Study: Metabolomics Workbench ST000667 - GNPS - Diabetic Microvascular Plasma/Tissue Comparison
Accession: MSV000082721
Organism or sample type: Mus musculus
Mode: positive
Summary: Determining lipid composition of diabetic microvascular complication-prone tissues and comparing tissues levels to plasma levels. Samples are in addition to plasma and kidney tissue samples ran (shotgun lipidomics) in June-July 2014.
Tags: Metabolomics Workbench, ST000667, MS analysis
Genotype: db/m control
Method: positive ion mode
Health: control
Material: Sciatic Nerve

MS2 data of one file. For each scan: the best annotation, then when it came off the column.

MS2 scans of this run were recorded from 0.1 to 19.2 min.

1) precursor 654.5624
(654.5638,7910)[C39H76NO6+ precursor] (637.5381,217) (577.5159,1285)[C37H69O4+ (loss of C2H7NO2)] (549.4852,9077)[C35H65O4+] (409.3305,1958)[C25H45O4+] (383.3149,6118)[C23H43O4+] (381.2992,10000)[C23H41O4+] (355.2834,2559)[C21H39O4+]
(239.2362,283) (237.2205,303)
Annotation: Likely formula C39H72O6 ([M+NH4]+, ion C39H76NO6+). Likely class: Glycerolipids. Confidence 0.99. Elutes at 508 s.

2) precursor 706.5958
(706.5955,10000)[C43H80NO6+ precursor] (704.3336,159) (689.5663,939) (671.5594,125) (601.5170,6128)[C39H69O4+] (573.4865,468)[C37H65O4+] (435.3459,168) (433.3298,282)[C27H45O4+]
(411.3461,214) (409.3313,5054)[C25H45O4+] (407.3157,5947)[C25H43O4+] (265.2543,215) (263.2386,363)[C18H31O+]
Annotation: Likely formula C43H76O6 ([M+NH4]+, ion C43H80NO6+). Likely class: Glycerolipids. Confidence 1.00. Elutes at 521 s.

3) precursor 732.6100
(732.6088,10000)[C45H82NO6+ precursor] (715.5825,1576)[C45H79O6+ (loss of NH3)] (697.5717,174) (627.5328,879)[C41H71O4+] (599.4991,3367) (437.3617,1138)[C27H49O4+] (435.3449,3611)[C27H47O4+] (433.3280,1438)
(409.3315,460)[C25H45O4+] (407.3138,504)[C25H43O4+] (405.2994,139) (289.2515,91) (263.2364,167)[C18H31O+] (261.2200,170)[C18H29O+]
Annotation: [M+NH4]+ of TG 42:4, C45H78O6 (rule-based lipid annotation). Only the total of carbons and double bonds is known. Elutes at 526 s.

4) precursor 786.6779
(786.6724,6436) (768.6666,219) (624.6252,10000)[C40H82NO3+] (606.6138,6724)[C44H78+•] (588.6051,288) (340.3543,211) (302.3008,233) (284.2927,477)
Annotation: [M+H]+ of C46H91NO8. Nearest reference: HexCer 40:0;O2; the fit is partial. Sum composition; the individual chains are not resolved. Class: hexosylceramide. Elutes at 489 s.

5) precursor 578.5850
(578.5833,10000)[C38H76NO2+ precursor] (561.5233,432) (560.5740,3513)[C38H74NO+ (loss of H2O)] (312.3257,964)[C20H42NO+] (284.2937,331)[C18H38NO+] (284.2769,142) (266.2845,3391)[C18H36N+] (97.1060,111)
Annotation: The ion is C38H76NO2+. Confidence 1.00. Elutes at 490 s.

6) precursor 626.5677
(626.5669,2373)[C38H76NO5+ precursor] (609.5373,701) (591.5304,10000) (353.3046,490)[C22H41O3+] (341.3041,884)[C21H41O3+] (339.2884,3071)[C21H39O3+] (327.2888,2954)[C20H39O3+] (325.2749,808)[C20H37O3+]
(313.2683,445)
Annotation: Lipid: DG 17:0_18:1 (C38H72O5, [M+NH4]+). Chain lengths come from the fragments; sn-positions and double-bond positions are open. Elutes at 498 s.

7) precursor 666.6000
(666.5987,4055)[C41H80NO5+ precursor] (649.5722,704)[C41H77O5+ (loss of NH3)] (631.5622,10000)[C41H75O4+ (loss of H2O + NH3)] (367.3201,1552)[C23H43O3+] (365.3035,3508)[C23H41O3+] (341.3048,3152)[C21H41O3+] (339.2894,1356)[C21H39O3+] (291.2683,202)
Annotation: Lipid: DG 38:2 (C41H76O5, [M+NH4]+). Only the total of carbons and double bonds is known. Elutes at 516 s.

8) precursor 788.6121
(788.6152,9941)[C44H87NO8P+ precursor] (647.5934,10000)[C42H79O4+] (647.4619,250) (626.6269,249) (608.6237,210) (603.5268,1140) (339.2922,309) (184.0750,714)[C12H10NO+]
Annotation: The ion is C44H87NO8P+. Likely class: Glycerophospholipids. Confidence 0.98. Elutes at 492 s.

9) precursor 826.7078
(826.7077,3745)[C49H96NO8+ precursor] (808.6985,10000)[C49H94NO7+ (loss of H2O)] (664.6561,567)[C43H86NO3+] (646.6465,4390)[C43H84NO2+] (630.6525,240) (628.6356,1381)[C43H82NO+] (616.6374,202) (282.2777,202)
(264.2679,2024)[C18H34N+]
Annotation: Likely formula C49H95NO8 ([M+H]+, ion C49H96NO8+). Likely class: Sphingolipids. Confidence 0.99. Elutes at 519 s.

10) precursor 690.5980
(690.5988,10000)[C43H80NO5+ precursor] (673.5717,8540) (655.5643,3469)[C43H75O4+ (loss of H2O + NH3)] (581.5281,266) (575.5020,333) (549.4827,184) (389.3032,5747)[C25H41O3+] (381.2993,266)
(341.3036,7534)[C21H41O3+] (315.2657,2006) (297.2561,807)[C22H33+] (231.2115,179) (217.1950,300) (203.1750,401)
Annotation: DG 18:0_22:4, C43H76O5, [M+NH4]+; diacylglycerol by its class-specific fragments. Elutes at 508 s.

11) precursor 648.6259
(648.6250,2039)[C42H82NO3+ precursor] (631.5662,332) (630.6147,10000)[C42H80NO2+ (loss of H2O)] (612.6035,1147) (600.6057,253) (282.2790,673)[C18H36NO+] (264.2682,4834)[C18H34N+] (252.2676,411)[C17H34N+]
Annotation: Cer 18:1;O2/24:1, C42H81NO3, [M+H]+; ceramide by its class-specific fragments. Elutes at 514 s.

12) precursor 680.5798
(680.5770,7339)[C41H78NO6+ precursor] (663.5518,732)[C41H75O6+ (loss of NH3)] (603.5323,1196)[C39H71O4+ (loss of C2H7NO2)] (575.5006,9536)[C37H67O4+] (547.4696,2524)[C35H63O4+] (435.3458,1142)[C27H47O4+] (409.3303,10000)[C25H45O4+] (407.3144,1199)[C25H43O4+]
(383.3146,1653)[C23H43O4+] (381.2989,9941)[C23H41O4+] (265.2517,509)[C18H33O+] (237.2208,354)
Annotation: [M+NH4]+ of TG 38:2, C41H74O6 (rule-based lipid annotation). Sum composition; the individual chains are not resolved. Elutes at 511 s.

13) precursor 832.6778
(832.6783,10000)[C47H95NO8P+ precursor] (815.6971,487) (797.6707,1387) (689.6397,214) (687.6202,139) (670.6564,1154) (669.6497,291) (652.6460,592)
(651.6401,214)[C46H83O+] (561.4523,203) (547.4658,318) (543.4376,139) (195.0361,578) (184.0729,1123)[C5H15NO4P+]
Annotation: Lipid: PC 39:0 (C47H94NO8P, [M+H]+). Elutes at 507 s.

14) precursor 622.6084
(622.6062,2379)[C40H80NO3+ precursor] (604.5994,10000)[C40H78NO2+ (loss of H2O)] (586.5862,646) (574.5932,329) (339.2864,7344) (328.3195,240) (282.2794,848)[C18H36NO+] (266.2854,462)[C18H36N+]
(264.2670,5332)[C18H34N+] (252.2685,634)[C17H34N+]
Annotation: Cer 18:1;O2/22:0, C40H79NO3, [M+H]+; ceramide by its class-specific fragments. Double-bond positions are not determined. Elutes at 514 s.

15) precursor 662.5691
(662.5656,2681)[C41H76NO5+ precursor] (645.5398,2937) (627.5297,2329) (361.2722,2457)[C23H37O3+] (341.3033,10000)[C21H41O3+] (287.2358,2218)[C20H31O+] (269.2256,1321)[C20H29+] (203.1791,911)[C15H23+]
Annotation: Fragments are those of a diacylglycerol. Mass fits DG 18:0_20:4, C41H72O5, as [M+NH4]+. Elutes at 488 s.

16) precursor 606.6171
(606.6151,10000)[C40H80NO2+ precursor] (604.6819,174) (604.6451,70) (588.6044,3167)[C40H78NO+ (loss of H2O)] (340.3564,1105)[C22H46NO+] (284.2931,621)[C18H38NO+] (266.2830,2314)[C18H36N+]
Annotation: The ion is C40H80NO2+. Likely class: Sphingolipids. Confidence 1.00. Elutes at 518 s.

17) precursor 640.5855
(640.5833,2651)[C39H78NO5+ precursor] (623.5561,862) (605.5461,10000) (341.3043,6592)[C21H41O3+] (339.2886,6621)[C21H39O3+]
Annotation: Fragments are those of a diacylglycerol. Mass fits DG 18:0_18:1, C39H74O5, as [M+NH4]+. Chain lengths come from the fragments; sn-positions and double-bond positions are open. Elutes at 511 s.

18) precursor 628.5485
(628.5488,9233)[C37H74NO6+ precursor] (551.5027,1476)[C35H67O4+ (loss of C2H7NO2)] (523.4703,4907)[C33H63O4+] (383.3134,4377)[C23H43O4+] (355.2826,10000)[C21H39O4+] (239.2353,342) (211.2050,207)
Annotation: Likely formula C37H70O6 ([M+NH4]+, ion C37H74NO6+). Likely class: Glycerolipids. Confidence 1.00. Elutes at 505 s.

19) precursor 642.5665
(642.5637,10000)[C38H76NO6+ precursor] (625.5634,205) (607.5543,396) (551.5207,224) (551.4982,1423) (537.4875,3450)[C34H65O4+] (523.4709,2260)[C33H63O4+] (397.3297,1776)[C24H45O4+]
(383.3149,2842)[C23H43O4+] (369.3007,7510)[C22H41O4+] (355.2816,420) (343.3104,191) (341.3044,316)[C21H41O3+] (239.2380,295)
Annotation: Likely formula C38H72O6 ([M+NH4]+, ion C38H76NO6+). Likely class: Glycerolipids. Confidence 0.96. Elutes at 518 s.

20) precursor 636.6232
(636.6243,2251)[C41H82NO3+ precursor] (618.6171,10000)[C41H80NO2+ (loss of H2O)] (601.5187,273) (600.6041,1290)[C41H78NO+ (loss of 2 H2O)] (339.2852,279) (282.2816,764) (264.2683,4785)[C18H34N+] (252.2688,446)[C17H34N+]
(250.2538,741)[C17H32N+]
Annotation: ceramide; Cer 18:1;O2/23:0; C41H81NO3; [M+H]+. Double-bond positions are not determined. Elutes at 529 s.

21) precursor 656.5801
(656.5781,4612)[C39H78NO6+ precursor] (551.5012,6572)[C35H67O4+] (523.4711,334) (411.3452,321) (383.3143,10000)[C23H43O4+] (239.2368,412)[C16H31O+]
Annotation: Lipid: TG 36:0 (C39H74O6, [M+NH4]+). Elutes at 531 s.

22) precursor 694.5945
(694.5952,10000)[C42H80NO6+ precursor] (677.5667,195) (603.5333,316)[C39H71O4+ (loss of C3H9NO2)] (589.5157,1215)[C38H69O4+] (575.5010,7017)[C37H67O4+] (561.4848,322)[C36H65O4+] (435.3469,254) (423.3449,1614)[C26H47O4+]
(421.3301,5464)[C26H45O4+] (409.3286,901)[C25H45O4+] (407.3148,352)[C25H43O4+] (397.3303,4331)[C24H45O4+] (395.3148,2367)[C24H43O4+] (263.2361,312)[C18H31O+]
Annotation: triacylglycerol; TG 39:2; C42H76O6; [M+NH4]+. Elutes at 526 s.

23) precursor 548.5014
(548.5021,4883)[C35H66NO3+ precursor] (531.4761,1709)[C35H63O3+ (loss of NH3)] (475.4133,9194)[C31H55O3+ (loss of C4H11N)] (419.3508,10000)[C27H47O3+] (219.1744,619)[C15H23O+] (205.1223,562)[C13H17O2+] (167.0706,3579)[C9H11O3+] (163.1117,1158)[C11H15O+]
(149.0601,6538)[C9H9O2+] (121.0653,234) (107.0502,2394)[C7H7O+]
Annotation: The ion is C35H66NO3+. Likely class: Fatty Acyls. Confidence 1.00. Elutes at 493 s.

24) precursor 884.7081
(884.7054,10000)[C51H99NO8P+ precursor] (849.6891,1149) (831.6855,60)[C48H96O8P+ (loss of C3H3N)] (824.5883,108) (821.5974,113) (599.5002,56) (597.4788,94) (595.4690,82)[C32H68O7P+]
(589.4814,70)[C37H65O5+] (587.4618,83) (571.4696,69) (569.4572,158) (547.4589,53) (184.0727,1127)[C5H15NO4P+]
Annotation: Precursor ion composition C51H99NO8P+; no structure assigned. Elutes at 512 s.

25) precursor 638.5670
(638.5681,2462)[C39H76NO5+ precursor] (621.5413,788)[C39H73O5+ (loss of NH3)] (603.5314,7822)[C39H71O4+ (loss of H2O + NH3)] (339.2885,10000)[C21H39O3+] (265.2523,266)
Annotation: Fragments are those of a diacylglycerol. Mass fits DG 18:1_18:1, C39H72O5, as [M+NH4]+. Elutes at 485 s.
